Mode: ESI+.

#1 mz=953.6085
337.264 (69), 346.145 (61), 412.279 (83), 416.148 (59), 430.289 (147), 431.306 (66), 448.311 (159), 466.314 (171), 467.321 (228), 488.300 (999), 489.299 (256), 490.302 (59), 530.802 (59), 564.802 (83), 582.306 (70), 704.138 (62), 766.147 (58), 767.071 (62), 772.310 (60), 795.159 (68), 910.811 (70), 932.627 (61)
Ion formula C52H86N2NaO12+; adduct and structure open. Confidence 0.97. Elutes at 306 s.
Peaks: 337.264 C23H33N2+

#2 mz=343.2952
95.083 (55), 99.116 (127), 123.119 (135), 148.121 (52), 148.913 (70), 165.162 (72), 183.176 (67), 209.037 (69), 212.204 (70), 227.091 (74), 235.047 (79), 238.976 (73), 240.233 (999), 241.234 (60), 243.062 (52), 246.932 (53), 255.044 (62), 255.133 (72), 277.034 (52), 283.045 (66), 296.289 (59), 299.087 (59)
Ion formula C19H39N2O3+; adduct and structure open. Likely class: Carboxylic acids and derivatives. Confidence 0.99. Elutes at 328 s.
Peaks: 99.116 C7H15+ | 165.162 C12H21+ | 240.233 C15H30NO+

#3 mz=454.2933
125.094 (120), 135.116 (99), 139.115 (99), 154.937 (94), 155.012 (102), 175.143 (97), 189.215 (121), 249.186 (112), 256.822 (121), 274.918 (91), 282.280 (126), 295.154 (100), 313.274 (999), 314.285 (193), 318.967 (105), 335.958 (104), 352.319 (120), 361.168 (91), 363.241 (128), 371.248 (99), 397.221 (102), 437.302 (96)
LPE 16:0, C21H44NO7P, [M+H]+; lysophosphatidylethanolamine by its class-specific fragments. Elutes at 407 s.
Peaks: 135.116 C10H15+ | 154.937 CO7P+ | 249.186 C16H25O2+ | 282.280 C18H36NO+ | 313.274 C19H37O3+

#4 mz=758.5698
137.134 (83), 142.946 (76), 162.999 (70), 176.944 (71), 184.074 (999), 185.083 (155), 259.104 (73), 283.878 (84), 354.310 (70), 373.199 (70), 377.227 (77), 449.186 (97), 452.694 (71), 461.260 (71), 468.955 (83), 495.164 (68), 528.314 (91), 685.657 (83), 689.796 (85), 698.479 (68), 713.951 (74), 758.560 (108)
Fragments are those of a phosphatidylcholine. Mass fits PC 34:2, C42H80NO8P, as [M+H]+. Only the total of carbons and double bonds is known. Elutes at 428 s.
Peaks: 162.999 CH8O7P+ | 184.074 C5H15NO4P+ | 185.083 C12H11NO+• | 758.560 C42H81NO8P+ precursor

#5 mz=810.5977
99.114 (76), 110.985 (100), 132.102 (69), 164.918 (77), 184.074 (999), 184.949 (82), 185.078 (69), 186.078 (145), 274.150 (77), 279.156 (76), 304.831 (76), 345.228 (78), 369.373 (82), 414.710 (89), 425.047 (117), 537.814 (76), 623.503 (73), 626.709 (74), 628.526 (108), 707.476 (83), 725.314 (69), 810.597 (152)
Lipid: PC 38:4 (C46H84NO8P, [M+H]+). Elutes at 491 s.
Peaks: 110.985 CH4O4P+ | 132.102 C6H14NO2+ | 184.949 C2H2O8P+ | 369.373 C24H49O2+ | 810.597 C46H85NO8P+ precursor

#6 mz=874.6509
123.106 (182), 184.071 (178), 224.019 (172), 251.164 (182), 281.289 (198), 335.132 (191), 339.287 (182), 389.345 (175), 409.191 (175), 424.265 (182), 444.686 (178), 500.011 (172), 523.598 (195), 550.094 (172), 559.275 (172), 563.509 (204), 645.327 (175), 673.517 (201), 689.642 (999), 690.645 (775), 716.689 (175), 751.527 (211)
Level 3: PS 42:1 | C48H92NO10P | [M+H]+. Only the total of carbons and double bonds is known. Elutes at 500 s.
Peaks: 224.019 C9H6NO6+ | 251.164 C15H23O3+ | 339.287 C21H39O3+ | 409.191 C25H30O3P+ | 424.265 C30H34NO+ | 673.517 C38H74O7P+ | 689.642 C45H85O4+ | 716.689 C47H90NO3+

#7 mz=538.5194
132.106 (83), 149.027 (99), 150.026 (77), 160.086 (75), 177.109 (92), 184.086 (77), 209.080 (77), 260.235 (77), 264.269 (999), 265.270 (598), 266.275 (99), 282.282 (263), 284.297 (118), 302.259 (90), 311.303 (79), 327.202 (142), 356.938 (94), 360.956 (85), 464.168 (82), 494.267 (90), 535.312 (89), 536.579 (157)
Fragments are those of a ceramide. Mass fits Cer 18:1;O2/16:0, C34H67NO3, as [M+H]+. Double-bond positions are not determined. Elutes at 508 s.
Peaks: 260.235 C18H30N+ | 264.269 C18H34N+

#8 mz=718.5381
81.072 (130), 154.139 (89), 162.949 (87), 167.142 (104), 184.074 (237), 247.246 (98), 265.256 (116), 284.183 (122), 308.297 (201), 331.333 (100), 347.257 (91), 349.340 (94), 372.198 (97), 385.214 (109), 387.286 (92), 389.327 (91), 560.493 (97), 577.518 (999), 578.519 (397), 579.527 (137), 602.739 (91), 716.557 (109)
Ion formula C39H77NO8P+; adduct and structure open. Likely class: Glycerophospholipids. Confidence 0.98. Elutes at 514 s.
Peaks: 167.142 C11H19O+ | 184.074 C5H15NO4P+ | 284.183 C15H26NO4+ | 308.297 C20H38NO+ | 331.333 C24H43+ | 347.257 C22H35O3+ | 387.286 C25H39O3+ | 389.327 C22H45O5+ | 577.518 C37H69O4+

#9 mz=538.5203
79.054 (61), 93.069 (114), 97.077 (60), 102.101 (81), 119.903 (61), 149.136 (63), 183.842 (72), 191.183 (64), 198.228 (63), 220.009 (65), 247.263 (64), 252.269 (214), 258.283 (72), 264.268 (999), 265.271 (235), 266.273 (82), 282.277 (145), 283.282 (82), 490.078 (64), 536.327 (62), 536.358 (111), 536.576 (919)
Lipid: Cer 18:1;O2/16:0 (C34H67NO3, [M+H]+). Double-bond positions are not determined. Elutes at 557 s.
Peaks: 79.054 C6H7+ | 93.069 C7H9+ | 252.269 C17H34N+ | 264.268 C18H34N+ | 282.277 C18H36NO+

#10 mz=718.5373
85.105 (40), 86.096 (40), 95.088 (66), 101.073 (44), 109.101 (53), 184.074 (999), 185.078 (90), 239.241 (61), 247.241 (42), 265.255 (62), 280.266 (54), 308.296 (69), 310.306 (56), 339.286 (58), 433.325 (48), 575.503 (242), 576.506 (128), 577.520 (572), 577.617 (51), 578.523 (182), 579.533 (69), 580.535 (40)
Ion formula C39H77NO8P+; adduct and structure open. Likely class: Glycerophospholipids. Confidence 0.99. Elutes at 576 s.
Peaks: 86.096 C5H12N+ | 109.101 C8H13+ | 184.074 C5H15NO4P+ | 247.241 C18H31+ | 308.296 C20H38NO+ | 575.503 C37H67O4+ | 577.520 C37H69O4+ | 579.533 C37H71O4+

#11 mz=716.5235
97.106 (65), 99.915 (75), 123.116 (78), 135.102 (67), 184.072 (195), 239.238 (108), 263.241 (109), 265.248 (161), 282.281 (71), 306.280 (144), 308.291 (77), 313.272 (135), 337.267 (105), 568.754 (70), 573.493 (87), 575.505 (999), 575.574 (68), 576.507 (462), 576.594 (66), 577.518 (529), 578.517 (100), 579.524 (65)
Ion formula C39H75NO8P+; adduct and structure open. Likely class: Glycerophospholipids. Confidence 0.99. Elutes at 615 s.
Peaks: 123.116 C9H15+ | 135.102 C6H15O3+ | 184.072 C5H15NO4P+ | 239.238 C16H31O+ | 282.281 C18H36NO+ | 306.280 C20H36NO+ | 313.272 C19H37O3+ | 575.505 C37H67O4+ | 577.518 C37H69O4+

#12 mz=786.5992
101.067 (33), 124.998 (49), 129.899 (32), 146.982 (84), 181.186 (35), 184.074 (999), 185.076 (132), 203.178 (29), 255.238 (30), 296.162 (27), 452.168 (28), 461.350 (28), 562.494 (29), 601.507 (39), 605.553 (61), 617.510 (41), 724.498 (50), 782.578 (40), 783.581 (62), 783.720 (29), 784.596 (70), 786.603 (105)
Ion formula C44H85NO8P+; adduct and structure open. Confidence 1.00. Elutes at 618 s.
Peaks: 617.510 C39H69O5+

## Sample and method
Sample origin: Pseudomonas aeruginosa
Instrument: maXis
Treatment: no bicarbonate (control)
Strain: PACF08
Data set: Bicarbonate and Pseudomonas 3D
Tags: 3D Microbial culture
MassIVE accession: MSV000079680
